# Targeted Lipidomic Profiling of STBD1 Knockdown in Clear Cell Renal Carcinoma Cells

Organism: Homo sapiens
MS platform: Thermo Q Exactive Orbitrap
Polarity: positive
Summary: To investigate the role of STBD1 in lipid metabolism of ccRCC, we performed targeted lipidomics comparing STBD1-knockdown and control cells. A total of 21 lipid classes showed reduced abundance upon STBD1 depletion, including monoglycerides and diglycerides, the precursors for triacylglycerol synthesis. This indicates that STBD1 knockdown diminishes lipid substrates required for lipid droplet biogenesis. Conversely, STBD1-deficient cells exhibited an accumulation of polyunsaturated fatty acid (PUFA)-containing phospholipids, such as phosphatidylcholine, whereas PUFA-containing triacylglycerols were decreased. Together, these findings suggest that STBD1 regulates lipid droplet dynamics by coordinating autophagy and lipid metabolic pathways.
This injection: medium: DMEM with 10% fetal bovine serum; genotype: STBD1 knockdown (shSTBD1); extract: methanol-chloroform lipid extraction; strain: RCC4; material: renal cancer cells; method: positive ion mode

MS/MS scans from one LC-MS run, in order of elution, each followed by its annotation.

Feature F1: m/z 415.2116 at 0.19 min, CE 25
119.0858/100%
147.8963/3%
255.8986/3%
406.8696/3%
The ion is C24H31O6+.
Peaks:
- 119.0858 C9H11+
Candidates, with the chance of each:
- Schizandrin, COc1cc2c(c(OC)c1OC)-c1c(cc(OC)c(OC)c1OC)CC(C)(O)C(C)C2 as [M+H-H2O]+ (0.47)
- Dimethyldibenzylidene sorbitol, Cc1ccc(C2OC3COC(c4ccc(C)c(C)c4)OC3C(C(O)CO)O2)cc1C as [M+H]+ (0.05)
- CCc1ccc(C2OC3COC(c4ccc(CC)cc4)OC3C(C(O)CO)O2)cc1 as [M+H]+ (0.03)
- other (0.45)

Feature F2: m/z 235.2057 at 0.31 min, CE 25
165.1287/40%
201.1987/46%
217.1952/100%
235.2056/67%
The ion is C16H27O+.
Peaks:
- 235.2056 C16H27O+ precursor
- 217.1952 C16H25+ (loss of H2O)
- 165.1287 C11H17O+ (loss of C5H10)
Candidates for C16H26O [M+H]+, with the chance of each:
- CC1CC(C)(C)C2=C(CC3(C)OC3C2)C1(C)C (0.30)
- 3-hexylidene-1,7,7-trimethylbicyclo[2.2.1]heptan-2-one, CCCCCC=C1C(=O)C2(C)CCC1C2(C)C (0.14)
- 2,5-bis(hex-3-enyl)-2,3-dihydrofuran, CCC=CCCC1=CCC(CCC=CCC)O1 (0.07)
- CC(C)CCC=C1C(=O)C2(C)CCC1C2(C)C (0.06)
- other (0.43)

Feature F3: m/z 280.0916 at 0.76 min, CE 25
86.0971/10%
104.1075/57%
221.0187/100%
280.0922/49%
Best structure, with high confidence: Glycero-3-phosphocholine, C[N+](C)(C)CCOP(=O)([O-])OCC(O)CO (C8H20NO6P, [M+Na]+).
Peaks:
- 280.0922 C8H20NNaO6P+ precursor
- 221.0187 C5H11NaO6P+ (piece *CCOP(=O)([O-])OCC(O)CO)
- 104.1075 C5H14NO+ choline
- 86.0971 C5H12N+
Candidates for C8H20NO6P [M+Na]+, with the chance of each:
- Glycero-3-phosphocholine, C[N+](C)(C)CCOP(=O)([O-])OCC(O)CO (0.98)
- other (0.02)

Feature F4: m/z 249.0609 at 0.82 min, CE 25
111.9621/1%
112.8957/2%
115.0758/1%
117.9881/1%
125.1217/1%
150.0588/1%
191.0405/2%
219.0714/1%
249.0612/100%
Unassigned.

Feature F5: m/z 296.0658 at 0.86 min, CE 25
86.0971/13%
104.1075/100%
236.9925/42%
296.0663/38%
Best structure, with high confidence: Glycero-3-phosphocholine, C[N+](C)(C)CCOP(=O)([O-])OCC(O)CO (C8H20NO6P, [M+K]+).
Peaks:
- 296.0663 C8H20KNO6P+ precursor
- 104.1075 C5H14NO+ choline
- 86.0971 C5H12N+
Candidates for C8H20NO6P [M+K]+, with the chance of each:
- Glycero-3-phosphocholine, C[N+](C)(C)CCOP(=O)([O-])OCC(O)CO (0.95)
- other (0.05)

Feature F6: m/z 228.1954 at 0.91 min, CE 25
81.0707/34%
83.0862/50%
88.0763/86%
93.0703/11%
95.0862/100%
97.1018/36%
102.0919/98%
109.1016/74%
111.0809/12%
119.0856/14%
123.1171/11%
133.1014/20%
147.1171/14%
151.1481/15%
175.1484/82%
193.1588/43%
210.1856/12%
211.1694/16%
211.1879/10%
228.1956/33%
The ion is C13H26NO2+.
Peaks:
- 228.1956 C13H26NO2+ precursor
- 211.1694 C13H23O2+ (loss of NH3)
- 210.1856 C13H24NO+ (loss of H2O)
- 193.1588 C13H21O+ (loss of H2O + NH3)
- 175.1484 C13H19+ (loss of 2 H2O + NH3)
- 151.1481 C11H19+ (loss of C2H7NO2)
- 147.1171 C11H15+ (loss of C2H11NO2)
- 133.1014 C10H13+ (loss of C3H13NO2)
- 123.1171 C9H15+
- 119.0856 C9H11+
- 111.0809 C7H11O+
- 109.1016 C8H13+
- 102.0919 C5H12NO+
- 97.1018 C7H13+
- 95.0862 C7H11+
- 93.0703 C7H9+
- 88.0763 C4H10NO+
- 83.0862 C6H11+
- 81.0707 C6H9+

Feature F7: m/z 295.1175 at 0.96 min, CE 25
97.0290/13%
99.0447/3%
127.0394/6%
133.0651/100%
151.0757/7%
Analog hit: 1-O-trans-cinnamoyl-beta-D-glucopyranose | O=C(C=Cc1ccccc1)OC1OC(CO)C(O)C(O)C1O | [M+H-H2O]+ | delta +2.0157 | +H2. That gives C15H19O6+. The link is tentative.
Peaks:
- 151.0757 C9H11O2+
- 133.0651 C9H9O+
- 127.0394 C6H7O3+
- 99.0447 C5H7O2+
- 97.0290 C5H5O2+

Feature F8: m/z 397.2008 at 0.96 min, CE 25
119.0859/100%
The ion is C24H29O5+.
Peaks:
- 119.0859 C9H11+

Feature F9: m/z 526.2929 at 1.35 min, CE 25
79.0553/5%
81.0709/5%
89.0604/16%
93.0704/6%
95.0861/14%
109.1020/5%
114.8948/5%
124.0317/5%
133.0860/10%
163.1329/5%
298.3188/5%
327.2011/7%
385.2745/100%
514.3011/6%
Lipid: LPE 22:6 (C27H44NO7P, [M+H]+).
Peaks:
- 385.2745 C25H37O3+
- 163.1329 C8H19O3+
- 109.1020 C8H13+
- 95.0861 C7H11+
- 93.0704 C7H9+
- 81.0709 C6H9+
- 79.0553 C6H7+

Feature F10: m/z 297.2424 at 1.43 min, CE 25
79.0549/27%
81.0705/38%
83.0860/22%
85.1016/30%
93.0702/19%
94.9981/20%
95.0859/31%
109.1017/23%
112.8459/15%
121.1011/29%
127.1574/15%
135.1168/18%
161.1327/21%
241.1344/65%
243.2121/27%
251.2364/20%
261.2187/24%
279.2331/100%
The ion is C18H33O3+.
Peaks:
- 279.2331 C18H31O2+ (loss of H2O)
- 243.2121 C18H27+ (loss of 3 H2O)
- 161.1327 C12H17+
- 135.1168 C10H15+
- 121.1011 C9H13+
- 109.1017 C8H13+
- 95.0859 C7H11+
- 93.0702 C7H9+
- 85.1016 C6H13+
- 83.0860 C6H11+
- 81.0705 C6H9+
- 79.0549 C6H7+

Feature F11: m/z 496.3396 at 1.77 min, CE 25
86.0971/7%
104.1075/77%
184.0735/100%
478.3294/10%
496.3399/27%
Fragments are those of a lysophosphatidylcholine. Mass fits LPC 16:0, C24H50NO7P, as [M+H]+.
Peaks:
- 496.3399 C24H51NO7P+ precursor
- 184.0735 C5H15NO4P+
- 104.1075 C5H14NO+
- 86.0971 C5H12N+

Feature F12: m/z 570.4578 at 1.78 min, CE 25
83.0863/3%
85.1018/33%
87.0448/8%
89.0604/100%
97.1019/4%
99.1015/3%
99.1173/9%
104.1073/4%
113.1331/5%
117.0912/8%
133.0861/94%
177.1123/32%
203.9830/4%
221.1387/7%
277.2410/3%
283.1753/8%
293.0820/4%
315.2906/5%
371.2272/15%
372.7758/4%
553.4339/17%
Likely formula C29H60O9 ([M+NH4]+, ion C29H64NO9+).
Peaks:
- 553.4339 C29H61O9+ (loss of NH3)
- 221.1387 C10H21O5+
- 177.1123 C8H17O4+
- 133.0861 C6H13O3+
- 117.0912 C6H13O2+
- 113.1331 C8H17+
- 99.1173 C7H15+
- 89.0604 C4H9O2+
- 87.0448 C4H7O2+
- 85.1018 C6H13+
Candidates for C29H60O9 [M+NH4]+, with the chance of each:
- CCCCCCCCCCCC(C)OCCOCCOCCOCCOCCOCCOCCOCCO (0.26)
- CCCCCCCCCCCCCOCCOCCOCCOCCOCCOCCOCCOCCO (0.14)
- CCCCCCCCCCC(CC)OCCOCCOCCOCCOCCOCCOCCOCCO (in silico) (0.04)
- CCCCCCC(CCCCCC)OCCOCCOCCOCCOCCOCCOCCOCCO (in silico) (0.03)
- other (0.53)

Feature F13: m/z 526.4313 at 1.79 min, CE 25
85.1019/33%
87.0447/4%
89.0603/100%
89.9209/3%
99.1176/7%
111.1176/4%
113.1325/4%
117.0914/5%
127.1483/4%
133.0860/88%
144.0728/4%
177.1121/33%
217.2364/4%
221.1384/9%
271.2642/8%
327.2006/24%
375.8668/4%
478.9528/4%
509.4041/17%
Likely formula C27H56O8 ([M+NH4]+, ion C27H60NO8+).
Peaks:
- 271.2642 C17H35O2+
- 127.1483 C9H19+
- 117.0914 C6H13O2+
- 113.1325 C8H17+
- 99.1176 C7H15+
- 85.1019 C6H13+
Candidates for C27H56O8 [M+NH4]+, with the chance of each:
- CCCCCCCCCCCCCOCCOCCOCCOCCOCCOCCOCCO (0.19)
- CCCCCCCCCCCC(C)OCCOCCOCCOCCOCCOCCOCCO (in silico) (0.10)
- other (0.71)

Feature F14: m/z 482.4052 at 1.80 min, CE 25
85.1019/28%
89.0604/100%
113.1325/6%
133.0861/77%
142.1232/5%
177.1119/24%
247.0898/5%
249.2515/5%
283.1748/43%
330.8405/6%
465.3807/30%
Likely formula C25H52O7 ([M+NH4]+, ion C25H56NO7+).
Peaks:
- 465.3807 C25H53O7+ (loss of NH3)
- 113.1325 C8H17+
- 85.1019 C6H13+
Candidates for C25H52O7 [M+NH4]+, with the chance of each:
- CCCCCCCCCCCCCOCCOCCOCCOCCOCCOCCO (0.28)
- CCCCCCCCCCCC(C)OCCOCCOCCOCCOCCOCCO (in silico) (0.06)
- other (0.66)

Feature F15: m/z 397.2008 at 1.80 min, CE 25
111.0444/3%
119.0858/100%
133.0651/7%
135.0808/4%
The ion is C24H29O5+.
Peaks:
- 133.0651 C9H9O+
- 119.0858 C9H11+
Candidates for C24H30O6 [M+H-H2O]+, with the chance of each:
- Dimethyldibenzylidene sorbitol, Cc1ccc(C2OC3COC(c4ccc(C)c(C)c4)OC3C(C(O)CO)O2)cc1C (0.21)
- Cc1ccc(C)c(C2OC3COC(c4cc(C)ccc4C)OC3C(C(O)CO)O2)c1 (0.07)
- other (0.72)

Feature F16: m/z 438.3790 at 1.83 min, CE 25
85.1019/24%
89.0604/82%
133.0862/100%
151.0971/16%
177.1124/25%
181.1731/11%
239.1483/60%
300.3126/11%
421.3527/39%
Likely formula C23H48O6 ([M+NH4]+, ion C23H52NO6+).
Peaks:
- 151.0971 C6H15O4+
- 85.1019 C6H13+
Candidates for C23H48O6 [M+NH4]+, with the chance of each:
- 2-[2-[2-[2-(2-tridecoxyethoxy)ethoxy]ethoxy]ethoxy]ethanol, CCCCCCCCCCCCCOCCOCCOCCOCCOCCO (0.30)
- other (0.70)

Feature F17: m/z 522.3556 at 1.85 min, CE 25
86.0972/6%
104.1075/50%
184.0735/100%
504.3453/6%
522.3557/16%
[M+H]+ of LPC 18:1, C26H52NO7P (rule-based lipid annotation).
Peaks:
- 522.3557 C26H53NO7P+ precursor
- 184.0735 C5H15NO4P+
- 104.1075 C5H14NO+
- 86.0972 C5H12N+

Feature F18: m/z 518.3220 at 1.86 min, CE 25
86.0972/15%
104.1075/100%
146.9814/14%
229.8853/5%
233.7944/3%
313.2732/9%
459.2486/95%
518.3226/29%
C24H50NO7P, seen as [M+Na]+: LPC 16:0. Branching and the place of the chain on the backbone are not determined.
Peaks:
- 518.3226 C24H50NNaO7P+ precursor
- 104.1075 C5H14NO+
- 86.0972 C5H12N+

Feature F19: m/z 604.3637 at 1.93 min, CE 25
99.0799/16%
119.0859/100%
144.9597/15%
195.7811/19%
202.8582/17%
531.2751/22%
No confident match or formula.

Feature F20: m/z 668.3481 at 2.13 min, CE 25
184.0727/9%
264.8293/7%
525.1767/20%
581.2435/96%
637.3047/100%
No confident match or formula.

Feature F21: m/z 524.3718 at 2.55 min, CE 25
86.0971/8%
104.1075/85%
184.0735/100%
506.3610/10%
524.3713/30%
[M+H]+ of LPC 18:0, C26H54NO7P (rule-based lipid annotation).
Peaks:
- 524.3713 C26H55NO7P+ precursor
- 184.0735 C5H15NO4P+
- 104.1075 C5H14NO+
- 86.0971 C5H12N+

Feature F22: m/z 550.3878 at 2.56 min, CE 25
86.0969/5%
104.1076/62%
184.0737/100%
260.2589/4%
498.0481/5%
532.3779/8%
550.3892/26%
Lipid: LPC 20:1 (C28H56NO7P, [M+H]+).
Peaks:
- 550.3892 C28H57NO7P+ precursor
- 532.3779 C28H55NO6P+ (loss of H2O)
- 260.2589 C15H34NO2+
- 184.0737 C5H15NO4P+
- 104.1076 C5H14NO+
- 86.0969 C5H12N+
